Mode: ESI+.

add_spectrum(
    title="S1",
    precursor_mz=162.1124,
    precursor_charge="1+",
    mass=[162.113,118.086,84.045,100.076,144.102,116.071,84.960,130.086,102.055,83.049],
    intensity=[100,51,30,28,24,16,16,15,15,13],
    ion=["C7H16NO3+ (precursor)","C5H12NO2+ loss of C2H4O","C4H6NO+ loss of C3H10O2","C5H10NO+ loss of C2H6O2","C7H14NO2+ loss of H2O","C5H10NO2+ loss of C2H6O","","C6H12NO2+ loss of CH4O","C4H8NO2+ loss of C3H8O","C5H7O+ loss of C2H9NO2"]
)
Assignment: Ion formula C7H16NO3+; adduct and structure open. Elutes at 0.7 min.

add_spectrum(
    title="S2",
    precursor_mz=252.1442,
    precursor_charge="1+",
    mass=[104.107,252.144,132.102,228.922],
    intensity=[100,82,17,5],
    ion=["C5H14NO+ loss of C5H8O5","C10H22NO6+ (precursor)","C6H14NO2+ loss of C4H8O4",""]
)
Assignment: Ion formula probably C10H22NO6+. Elutes at 0.7 min.

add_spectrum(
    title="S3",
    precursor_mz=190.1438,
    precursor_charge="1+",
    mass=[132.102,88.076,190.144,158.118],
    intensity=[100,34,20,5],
    ion=["C6H14NO2+ loss of C3H6O","C4H10NO+ loss of C5H10O2","C9H20NO3+ (precursor)","C8H16NO2+ loss of CH4O"]
)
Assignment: Ion formula C9H20NO3+; adduct and structure open. Class: Organooxygen compounds. Elutes at 0.9 min.

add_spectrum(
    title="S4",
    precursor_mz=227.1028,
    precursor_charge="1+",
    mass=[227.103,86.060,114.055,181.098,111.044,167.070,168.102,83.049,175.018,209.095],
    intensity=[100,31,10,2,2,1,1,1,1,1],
    ion=["C10H15N2O4+ (precursor)","C4H8NO+ loss of C6H7NO3","C5H8NO2+ loss of C5H7NO2","C9H13N2O2+ loss of CH2O2","C6H7O2+ loss of C4H8N2O2","C9H11O3+ loss of CH4N2O","C9H14NO2+ loss of CHNO2","","",""]
)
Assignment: Ion formula C10H15N2O4+; adduct and structure open. Elutes at 0.9 min.

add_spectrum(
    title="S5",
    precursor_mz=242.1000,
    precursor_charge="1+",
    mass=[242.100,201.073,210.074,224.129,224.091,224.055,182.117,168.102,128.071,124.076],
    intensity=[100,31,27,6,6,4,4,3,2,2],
    ion=["C9H17NNaO5+ (precursor)","C7H14NaO5+ loss of C2H3N","C8H13NNaO4+ loss of CH4O","","","","","C9H14NO2+ loss of H3NaO3","C6H10NO2+ loss of C3H7NaO3","C7H10NO+ loss of C2H7NaO4"]
)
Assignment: C9H17NNaO5+; most likely C9H17NO5 as [M+Na]+. No structure assigned. Class: Organooxygen compounds. This ion alone may not settle the call. Elutes at 1.1 min.

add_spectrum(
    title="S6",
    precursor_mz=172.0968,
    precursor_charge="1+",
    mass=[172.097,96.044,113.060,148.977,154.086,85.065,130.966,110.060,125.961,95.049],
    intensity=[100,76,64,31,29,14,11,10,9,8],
    ion=["C8H14NO3+ (precursor)","C5H6NO+ loss of C3H8O2","C6H9O2+ loss of C2H5NO","","C8H12NO2+ loss of H2O","C5H9O+ loss of C3H5NO2","","C6H8NO+ loss of C2H6O2","","C6H7O+ loss of C2H7NO2"]
)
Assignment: Ion formula C8H14NO3+; adduct and structure open. Elutes at 1.2 min.

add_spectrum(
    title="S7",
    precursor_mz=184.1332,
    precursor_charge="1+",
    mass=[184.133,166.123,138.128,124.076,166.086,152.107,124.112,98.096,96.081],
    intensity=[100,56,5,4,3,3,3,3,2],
    ion=["C10H18NO2+ (precursor)","C10H16NO+ loss of H2O","C9H16N+ loss of CH2O2","C7H10NO+ loss of C3H8O","","C9H14NO+ loss of CH4O","C8H14N+ loss of C2H4O2","C6H12N+ loss of C4H6O2","C6H10N+ loss of C4H8O2"]
)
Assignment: C10H18NO2+; most likely C10H17NO2 as [M+H]+. No structure assigned. Elutes at 1.4 min.

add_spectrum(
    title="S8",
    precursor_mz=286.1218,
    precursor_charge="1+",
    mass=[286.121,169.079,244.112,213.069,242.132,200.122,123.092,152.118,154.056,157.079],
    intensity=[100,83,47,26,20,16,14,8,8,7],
    ion=["C12H20N3O3S+ (precursor)","C8H13N2S+ loss of C4H7NO3","C10H18N3O2S+ loss of C2H2O","C9H13N2O2S+ loss of C3H7NO","C11H20N3OS+ loss of CO2","C9H18N3S+ loss of C3H2O3","C7H11N2+ loss of C5H9NO3S","C8H14N3+ loss of C4H6O3S","","C7H13N2S+ loss of C5H7NO3"]
)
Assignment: C12H20N3O3S+; most likely C12H19N3O3S as [M+H]+. No structure assigned. Elutes at 1.6 min.
Ranked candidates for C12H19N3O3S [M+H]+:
CSc1c(CC(C(=O)[O-])N(C)C(C)=O)[n+](C)cn1C (in silico): 20%
not listed: 80%

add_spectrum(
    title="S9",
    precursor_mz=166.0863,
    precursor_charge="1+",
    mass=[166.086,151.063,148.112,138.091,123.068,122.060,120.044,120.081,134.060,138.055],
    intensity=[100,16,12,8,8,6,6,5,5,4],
    ion=["C9H12NO2+ (precursor)","C8H9NO2+•","","C8H12NO+ loss of CO","C7H9NO+•","C7H8NO+ loss of C2H4O","C7H6NO+ loss of C2H6O","C8H10N+ loss of CH2O2","C8H8NO+ loss of CH4O","C7H8NO2+ loss of C2H4"]
)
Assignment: Ion formula C9H12NO2+; adduct and structure open. Elutes at 2.1 min.

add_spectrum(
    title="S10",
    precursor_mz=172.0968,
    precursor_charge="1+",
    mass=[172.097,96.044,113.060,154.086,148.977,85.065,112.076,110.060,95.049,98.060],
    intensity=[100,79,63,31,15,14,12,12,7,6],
    ion=["C8H14NO3+ (precursor)","C5H6NO+ loss of C3H8O2","C6H9O2+ loss of C2H5NO","C8H12NO2+ loss of H2O","","C5H9O+ loss of C3H5NO2","C6H10NO+ loss of C2H4O2","C6H8NO+ loss of C2H6O2","C6H7O+ loss of C2H7NO2","C5H8NO+ loss of C3H6O2"]
)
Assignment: Ion formula C8H14NO3+; adduct and structure open. Elutes at 2.2 min.

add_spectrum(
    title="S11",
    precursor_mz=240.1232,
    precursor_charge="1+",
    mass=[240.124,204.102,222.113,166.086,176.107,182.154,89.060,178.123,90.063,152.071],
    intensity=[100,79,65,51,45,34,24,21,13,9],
    ion=["C12H18NO4+ (precursor)","C12H14NO2+ loss of 2 H2O","C12H16NO3+ loss of H2O","C9H12NO2+ loss of C3H6O2","C11H14NO+ loss of CH2O2 + H2O","","C4H9O2+ loss of C8H9NO2","C11H16NO+ loss of CH2O3","","C8H10NO2+ loss of C4H8O2"]
)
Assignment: C12H18NO4+; most likely C12H17NO4 as [M+H]+. No structure assigned. Elutes at 2.4 min.

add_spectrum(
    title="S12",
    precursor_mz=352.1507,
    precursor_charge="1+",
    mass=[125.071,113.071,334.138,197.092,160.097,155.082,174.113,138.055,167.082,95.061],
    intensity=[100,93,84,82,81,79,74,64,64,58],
    ion=["C6H9N2O+","C5H9N2O+","","C9H13N2O3+ loss of C7H9NO3","C7H14NO3+ loss of C9H8N2O3","C7H11N2O2+ loss of C9H11NO4","C8H16NO3+ loss of C8H6N2O3","C7H8NO2+","C8H11N2O2+ loss of C8H11NO4","C5H7N2+"]
)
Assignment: Ion formula C16H22N3O6+; adduct and structure open. Elutes at 2.4 min.

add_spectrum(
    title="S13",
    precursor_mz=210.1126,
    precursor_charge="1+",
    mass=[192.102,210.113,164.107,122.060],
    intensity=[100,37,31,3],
    ion=["C11H14NO2+ loss of H2O","C11H16NO3+ (precursor)","C10H14NO+ loss of CH2O2",""]
)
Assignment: C11H16NO3+; most likely C11H15NO3 as [M+H]+. No structure assigned. Elutes at 2.5 min.
Ranked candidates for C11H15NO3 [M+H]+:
C=CC1C(O)OC=C2C(=O)N(C)CCC21: 12%
1-methyl-2-oxo-1-azaspiro[4.5]dec-6-ene-9-carboxylic acid, CN1C(=O)CCC12C=CCC(C(=O)O)C2: 5%
not listed: 83%

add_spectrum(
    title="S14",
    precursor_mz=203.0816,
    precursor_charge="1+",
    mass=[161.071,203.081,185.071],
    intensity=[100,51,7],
    ion=["C9H9N2O+ loss of C2H2O","C11H11N2O2+ (precursor)","C11H9N2O+ loss of H2O"]
)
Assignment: Ion formula C11H11N2O2+; adduct and structure open. Elutes at 2.7 min.

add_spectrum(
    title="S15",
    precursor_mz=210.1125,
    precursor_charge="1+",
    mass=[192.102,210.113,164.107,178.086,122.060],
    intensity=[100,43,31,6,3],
    ion=["C11H14NO2+ loss of H2O","C11H16NO3+ (precursor)","C10H14NO+ loss of CH2O2","C10H12NO2+ loss of CH4O",""]
)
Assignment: Ion formula C11H16NO3+; adduct and structure open. Elutes at 2.9 min.

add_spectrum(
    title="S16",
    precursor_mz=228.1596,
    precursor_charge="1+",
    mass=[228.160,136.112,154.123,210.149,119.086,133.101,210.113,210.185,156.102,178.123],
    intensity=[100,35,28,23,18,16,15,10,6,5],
    ion=["C12H22NO3+ (precursor)","C9H14N+ loss of C3H8O3","C9H16NO+ loss of C3H6O2","C12H20NO2+ loss of H2O","C9H11+ loss of C3H11NO3","C10H13+ loss of C2H9NO3","","","C8H14NO2+ loss of C4H8O","C11H16NO+ loss of CH6O2"]
)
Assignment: C12H22NO3+; most likely C12H21NO3 as [M+H]+. No structure assigned. Elutes at 3.0 min.

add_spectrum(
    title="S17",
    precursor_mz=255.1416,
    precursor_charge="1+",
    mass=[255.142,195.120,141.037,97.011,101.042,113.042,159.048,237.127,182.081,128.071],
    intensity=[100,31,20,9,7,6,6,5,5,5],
    ion=["C14H23O2S+ (precursor)","C12H19S+ loss of C2H4O2","C7H9OS+ loss of C7H14O","C5H5S+ loss of C9H18O2","C5H9S+ loss of C9H14O2","C6H9S+ loss of C8H14O2","C7H11O2S+ loss of C7H12","","",""]
)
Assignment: Ion formula C14H23O2S+; adduct and structure open. Elutes at 3.0 min.

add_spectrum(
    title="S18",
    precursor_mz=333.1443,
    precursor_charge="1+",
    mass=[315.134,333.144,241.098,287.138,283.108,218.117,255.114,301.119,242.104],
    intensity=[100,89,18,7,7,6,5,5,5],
    ion=["C17H19N2O4+ loss of H2O","C17H21N2O5+ (precursor)","C14H13N2O2+ loss of C3H8O3","","C16H15N2O3+ loss of CH6O2","C13H16NO2+ loss of C4H5NO3","","C16H17N2O4+ loss of CH4O",""]
)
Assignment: Ion formula C17H21N2O5+; adduct and structure open. Elutes at 3.2 min.

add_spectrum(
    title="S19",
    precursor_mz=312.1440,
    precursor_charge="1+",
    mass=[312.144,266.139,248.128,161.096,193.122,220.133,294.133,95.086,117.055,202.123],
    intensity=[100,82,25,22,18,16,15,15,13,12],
    ion=["C15H22NO6+ (precursor)","C14H20NO4+ loss of CH2O2","C14H18NO3+ loss of CH2O2 + H2O","C11H13O+ loss of C4H9NO5","C12H17O2+ loss of C3H5NO4","C13H18NO2+ loss of C2H4O4","C15H20NO5+ loss of H2O","C7H11+","","C13H16NO+ loss of C2H6O5"]
)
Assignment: [M+H]+, C15H21NO6, CC(=CC=CC(C)C(=O)O)C1CNC(C(=O)O)C1CC(=O)O, 3-Pyrrolidineacetic acid, 2-carboxy-4-[(1Z,3E,5R)-5-carboxy-1-methyl-1,3-hexadien-1-yl]-, (2S,3S,4S)- [level 2]. Compound class: Organic acids and derivatives / Carboxylic acids and derivatives. Elutes at 3.4 min.

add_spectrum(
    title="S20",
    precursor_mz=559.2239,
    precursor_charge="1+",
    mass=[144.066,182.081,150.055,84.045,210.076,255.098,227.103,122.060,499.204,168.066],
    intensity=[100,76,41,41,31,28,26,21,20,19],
    ion=["C6H10NO3+","C9H12NO3+","C8H8NO2+","C4H6NO+","C10H12NO4+","C11H15N2O5+","C10H15N2O4+","C7H8NO+","C21H31N4O10+ loss of C2H4O2","C8H10NO3+"]
)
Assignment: C23H35N4O12+; most likely C23H34N4O12 as [M+H]+. No structure assigned. Elutes at 3.5 min.

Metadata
Source given for the study: environmental samples
Instrument: Q Exactive
Material: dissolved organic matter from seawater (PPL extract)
Extract: solid phase extraction (PPL), methanol
Method: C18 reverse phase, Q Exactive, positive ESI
Study: Lab ETNP 2017 and 2018
Repository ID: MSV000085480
